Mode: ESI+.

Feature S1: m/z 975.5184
615.394 = 12 / 458.372 = 29 / 457.368 = 100 = C30H49O3+ / 440.360 = 26 / 439.357 = 80 = C30H47O2+ / 422.353 = 10 / 421.346 = 36 = C30H45O+ / 381.316 = 10 = C27H41O+ / 177.042 = 9 / 169.050 = 19 = C8H9O4+ / 163.060 = 30 = C6H11O5+ / 145.051 = 19 = C6H9O4+ / 141.019 = 24 = C6H5O4+ / 109.029 = 10 = C6H5O2+
What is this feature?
Likely formula C48H78O20 ([M+H]+, ion C48H79O20+). Confidence 0.96. Eluted at 5.4 min.

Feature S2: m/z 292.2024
275.176 = 2 / 205.106 = 8 / 204.102 = 55 = C12H14NO2+ loss of C4H12N2 / 149.049 = 2 / 148.047 = 11 / 147.044 = 100 = C9H7O2+ loss of C7H19N3 / 129.138 = 2 / 120.054 = 1 / 119.050 = 9 = C8H7O+ loss of C8H19N3O / 112.113 = 2 / 91.056 = 1 / 72.082 = 3
Annotation?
Likely formula C16H25N3O2 ([M+H]+, ion C16H26N3O2+). Confidence 0.95. Eluted at 3.8 min.
Candidates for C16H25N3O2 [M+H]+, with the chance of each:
- 18% p-Coumaroyl spermidine, NCCCNCCCCNC(=O)C=Cc1ccc(O)cc1
- 16% NCCCCNCCCNC(=O)C=Cc1ccc(O)cc1 (in silico)
- 66% other

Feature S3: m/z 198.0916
198.092 = 100 = C13H12NO+ precursor / 183.069 = 13 = C12H9NO+• / 180.080 = 19 / 170.097 = 30 = C12H12N+ loss of CO / 168.083 = 23 / 156.080 = 12 = C11H10N+ loss of C2H2O / 155.073 = 69 = C11H9N+• / 154.066 = 67 = C11H8N+ loss of C2H4O / 143.084 = 11 / 142.066 = 10 = C10H8N+ loss of C3H4O / 130.064 = 11 / 128.062 = 30 = C10H8+• / 104.051 = 14 / 91.056 = 31
Identity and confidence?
The ion is C13H12NO+. Confidence 0.99. Eluted at 5.6 min.

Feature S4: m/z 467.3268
205.099 = 9 / 189.076 = 8 / 188.071 = 100 = C11H10NO2+ / 187.088 = 2 / 170.061 = 3 = C11H8NO+ / 160.097 = 4 / 159.092 = 35 = C10H11N2+ / 147.065 = 3 / 146.061 = 18 = C9H8NO+ / 144.079 = 2 / 132.080 = 8 = C9H10N+ / 130.066 = 6 = C9H8N+ / 123.043 = 3 / 118.066 = 2 = C8H8N+
Which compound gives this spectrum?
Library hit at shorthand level: FA 18:2 amide of tryptophan | C29H42N2O3 | [M+H]+. The chain is known only by its carbons and double bonds. Class: N-acyl amide. Eluted at 8.3 min.

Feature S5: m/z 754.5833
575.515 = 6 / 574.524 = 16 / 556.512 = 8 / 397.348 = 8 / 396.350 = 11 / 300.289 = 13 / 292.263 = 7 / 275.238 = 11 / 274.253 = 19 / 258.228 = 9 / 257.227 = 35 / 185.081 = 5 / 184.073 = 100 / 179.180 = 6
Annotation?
No annotation. Eluted at 10.4 min.

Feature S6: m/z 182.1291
182.129 = 22 = C9H16N3O+ precursor / 152.086 = 4 / 140.075 = 11 / 139.074 = 85 = C6H9N3O+• / 138.066 = 5 = C6H8N3O+ loss of C3H8 / 126.065 = 10 / 124.051 = 100 = C5H6N3O+ loss of C4H10 / 111.081 = 4 = C7H11O+ loss of C2H5N3
Which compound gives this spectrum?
Likely formula C9H15N3O ([M+H]+, ion C9H16N3O+). Confidence 0.98. Eluted at 3.3 min.

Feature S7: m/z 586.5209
583.489 = 2 / 558.015 = 5 / 476.001 = 2 / 325.291 = 6 / 324.290 = 23 = C20H38NO2+ / 308.291 = 4 / 307.282 = 27 / 307.237 = 2 / 306.279 = 100 = C20H36NO+ / 306.204 = 2 / 133.974 = 2 / 133.096 = 1 / 115.968 = 2 / 109.100 = 2
Which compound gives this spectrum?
Likely formula C38H67NO3 ([M+H]+, ion C38H68NO3+). Class: Fatty Acyls. Confidence 0.94. Eluted at 11.4 min.
Candidates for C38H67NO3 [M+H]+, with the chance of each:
- 18% CCCCCC=CCC=CCCCCCCCC(=O)NCCOC(=O)CCCCCCCC=CCC=CCCCCC (in silico)
- 4% CCCCCC=CCC=CCCCCCCCC(=O)N(CCO)C(=O)CCCCCCCC=CCC=CCCCCC
- 78% other

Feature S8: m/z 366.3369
366.338 = 14 = C23H44NO2+ precursor / 309.271 = 4 / 308.266 = 24 / 307.263 = 100 = C20H35O2+ loss of C3H9N / 147.120 = 4 / 135.118 = 3 / 109.102 = 12 = C8H13+ / 107.085 = 3 / 95.088 = 6 / 81.071 = 4 = C6H9+
Identity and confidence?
Likely formula C23H44NO2 ([M]+, ion C23H44NO2+). Confidence 0.91. Eluted at 7.5 min.

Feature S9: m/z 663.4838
645.473 = 2 / 178.058 = 11 / 177.055 = 100 = C10H9O3+ / 149.059 = 1 / 146.033 = 1 / 145.029 = 16 = C9H5O2+ / 117.034 = 1
Identity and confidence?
The ion is C39H67O8+. Class: Cinnamic acids and derivatives. Confidence 0.99. Eluted at 10.4 min.

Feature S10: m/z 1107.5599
597.382 = 9 / 458.373 = 12 / 457.368 = 49 = C30H49O3+ / 440.361 = 33 / 439.359 = 100 = C30H47O2+ / 423.360 = 10 / 422.350 = 23 / 421.346 = 60 / 403.333 = 10 / 381.314 = 10 / 163.062 = 27 / 159.029 = 11 = C6H7O5+ / 145.050 = 15 = C6H9O4+ / 141.020 = 19
What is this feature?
C53H86O24, [M+H]+: CC1(C)CC2C3=CCC4C5(C)CCC(OC6OC(C(=O)O)C(O)C(O)C6OC6OC(CO)C(O)C(O)C6O)C(C)(CO)C5CCC4(C)C3(C)CCC2(C)C(OC2OCC(O)C(OC3OC(CO)C(O)C(O)C3O)C2O)C1O or an isomer (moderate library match). Compound class: Lipids and lipid-like molecules > Prenol lipids. Eluted at 5.4 min.

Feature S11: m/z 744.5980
605.545 = 5 / 601.520 = 14 = C39H69O4+ loss of C3H13NO5 / 583.544 = 13 / 582.545 = 34 = C36H72NO4+ loss of C6H10O5 / 573.488 = 5 / 566.543 = 9 / 565.539 = 48 / 564.536 = 100 = C36H70NO3+ loss of C6H12O6 / 546.526 = 6 = C36H68NO2+ loss of C6H14O7 / 300.292 = 18 = C18H38NO2+ / 282.279 = 20 = C18H36NO+ / 264.266 = 10 / 247.242 = 7 = C18H31+ / 184.073 = 19 = C9H12O4+•
What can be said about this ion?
Lipid HexCer 36:1;O3 (C42H81NO9, [M+H]+); chains and positions are not fixed. Confidence 0.96. Eluted at 10.7 min.

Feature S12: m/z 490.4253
473.399 = 3 / 431.389 = 4 = C29H51O2+ loss of C2H5NO / 209.107 = 3 / 208.105 = 14 / 207.102 = 100 = C12H15O3+ / 189.128 = 3 = C13H17O+ / 187.035 = 2 / 166.093 = 4 / 165.091 = 34 = C10H13O2+ / 153.091 = 6 = C9H13O2+ / 149.095 = 8 / 147.081 = 8 = C10H11O+ / 135.083 = 2 / 111.118 = 2 = C8H15+
Which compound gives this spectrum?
[M+NH4]+ of alpha-TOCHOPHERYL ACETATE (C31H52O3); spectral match. CC(=O)Oc1c(C)c(C)c2c(c1C)CCC(C)(CCCC(C)CCCC(C)CCCC(C)C)O2 Branching and double-bond position are not determined by this spectrum. Class: Lipids and lipid-like molecules / Prenol lipids. Eluted at 11.5 min.

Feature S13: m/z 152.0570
152.057 = 48 = C5H6N5O+ precursor / 136.032 = 5 / 135.031 = 100 = C5H3N4O+ loss of NH3 / 134.047 = 13 = C5H4N5+ loss of H2O / 128.046 = 13 / 110.036 = 53 = C4H4N3O+ loss of CH2N2 / 109.052 = 6 = C4H5N4+ loss of HNCO / 107.036 = 5 / 95.065 = 2 / 93.009 = 4 / 82.040 = 2 / 80.026 = 4
Which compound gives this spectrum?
guanine, C5H5N5O, [M+H]+, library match (level 2). SMILES c1nc2[nH]c(N)nc(=O)c2[nH]1 Regioisomers cannot be ruled out by MS2. Compound class: Organoheterocyclic compounds / Imidazopyrimidines. Eluted at 0.3 min.

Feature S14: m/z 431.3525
431.353 = 18 = C28H47O3+ precursor / 221.118 = 8 = C13H17O3+ / 207.102 = 16 = C12H15O3+ / 203.107 = 10 = C13H15O2+ / 193.085 = 18 / 189.090 = 9 / 179.070 = 12 = C10H11O3+ / 175.075 = 8 = C11H11O2+ / 168.074 = 11 / 167.070 = 100 = C9H11O3+ / 165.091 = 19 = C10H13O2+ / 165.055 = 26 = C9H9O3+ / 151.076 = 45 = C9H11O2+ / 137.059 = 14 = C8H9O2+
What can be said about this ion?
Tentative composition C28H47O3+. Confidence 0.72. Eluted at 10.6 min.

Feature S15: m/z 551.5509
551.553 = 34 = C35H71N2O2+ precursor / 343.359 = 2 / 342.356 = 27 / 341.353 = 100 = C21H45N2O+ / 325.327 = 6 / 324.327 = 24 = C21H42NO+ / 315.326 = 2 / 314.324 = 24 / 313.323 = 90 = C19H41N2O+ / 297.299 = 5 / 296.294 = 31 = C19H38NO+ / 211.204 = 2 / 103.124 = 4 / 86.098 = 13
Which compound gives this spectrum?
Likely formula C35H70N2O2 ([M+H]+, ion C35H71N2O2+). Class: Fatty Acyls. Confidence 0.98. Eluted at 11.2 min.
Candidates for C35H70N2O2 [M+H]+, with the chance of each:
- 18% CCCCCCCCCCCCCCCC(=O)NCCCCCNC(=O)CCCCCCCCCCCCC (in silico)
- 82% other

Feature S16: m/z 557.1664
345.098 = 2 / 303.087 = 2 / 285.075 = 2 / 184.072 = 3 / 178.058 = 12 / 177.055 = 100 = C10H9O3+ / 170.051 = 2 / 169.051 = 17 = C8H9O4+ / 146.033 = 2 / 145.028 = 20 = C9H5O2+ / 117.032 = 2 / 109.032 = 1
Best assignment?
The ion is C28H29O12+. Class: Cinnamic acids and derivatives. Confidence 0.91. Eluted at 5.5 min.

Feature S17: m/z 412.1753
412.178 = 23 = C23H26NO6+ precursor / 398.156 = 11 / 397.154 = 44 = C22H23NO6+• / 394.166 = 13 = C23H24NO5+ loss of H2O / 382.163 = 13 / 381.151 = 8 / 380.144 = 25 / 379.143 = 100 = C22H21NO5+• / 367.140 = 25 / 366.135 = 75 = C21H20NO5+ loss of C2H6O / 364.118 = 25 = C21H18NO5+ loss of C2H8O / 348.127 = 7 / 177.056 = 10 = C10H9O3+ / 147.043 = 6
Annotation?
Likely formula C23H25NO6 ([M+H]+, ion C23H26NO6+). Confidence 0.91. Eluted at 4.4 min.

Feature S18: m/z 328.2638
173.133 = 40 = C13H17+ loss of C9H17NO / 171.117 = 40 = C13H15+ loss of C9H19NO / 159.116 = 43 / 157.102 = 39 = C12H13+ loss of C10H21NO / 145.102 = 62 = C11H13+ loss of C11H21NO / 143.085 = 42 = C11H11+ loss of C11H23NO / 133.102 = 43 = C10H13+ loss of C12H21NO / 131.085 = 100 = C10H11+ loss of C12H23NO / 129.070 = 29 = C10H9+ loss of C12H25NO / 119.086 = 33 = C9H11+ / 117.071 = 52 = C9H9+ / 107.085 = 30 = C8H11+ / 105.070 = 40 = C8H9+ / 91.056 = 29
Which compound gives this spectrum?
The ion is C22H34NO+. Confidence 0.98. Eluted at 8.0 min.

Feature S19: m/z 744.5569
744.553 = 10 = C41H79NO8P+ precursor / 605.556 = 5 / 604.542 = 4 / 603.534 = 9 = C39H71O4+ loss of C2H8NO4P / 602.525 = 29 / 601.518 = 61 = C39H69O4+ loss of C2H10NO4P / 600.496 = 14 / 599.495 = 5 / 598.484 = 4 / 577.518 = 4 / 575.503 = 5 = C37H67O4+ loss of C4H12NO4P / 263.237 = 5 = C18H31O+ / 185.078 = 5 / 184.074 = 100 = C5H15NO4P+
Annotation?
The ion is C41H79NO8P+. Class: Glycerophospholipids. Confidence 0.99. Eluted at 10.2 min.

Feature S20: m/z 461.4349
461.436 = 100 = C31H57O2+ precursor / 111.045 = 11 = C6H7O2+ / 99.116 = 1 / 85.103 = 2
Best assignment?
The ion is C31H57O2+. Confidence 0.91. Eluted at 11.6 min.

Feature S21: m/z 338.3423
338.343 = 100 = C22H44NO+ precursor / 321.316 = 52 = C22H41O+ loss of NH3 / 303.306 = 51 = C22H39+ loss of H2O + NH3 / 149.133 = 68 = C11H17+ loss of C11H27NO / 135.117 = 89 = C10H15+ / 128.107 = 52 = C7H14NO+ / 121.102 = 68 = C9H13+ / 114.091 = 58 = C6H12NO+ / 111.080 = 50 = C7H11O+ / 100.076 = 65 = C5H10NO+ / 97.102 = 89 = C7H13+ / 97.066 = 54 / 95.086 = 59 = C7H11+ / 83.087 = 72 = C6H11+
Best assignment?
The ion is C22H44NO+. Class: Fatty Acyls. Confidence 1.00. Eluted at 9.7 min.

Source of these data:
Source given for the study: food metagenome
Mass spectrometer: maXis
Extract: ethanol-water (19:1)
Material: Grain_mixtures_zoo_foods_corn_base
Food category: food_source_complex
Setting: solid material, frozen
Method: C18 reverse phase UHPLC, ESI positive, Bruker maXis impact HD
Data set: GFOP - Food - Beverage - Data set 1
Tags: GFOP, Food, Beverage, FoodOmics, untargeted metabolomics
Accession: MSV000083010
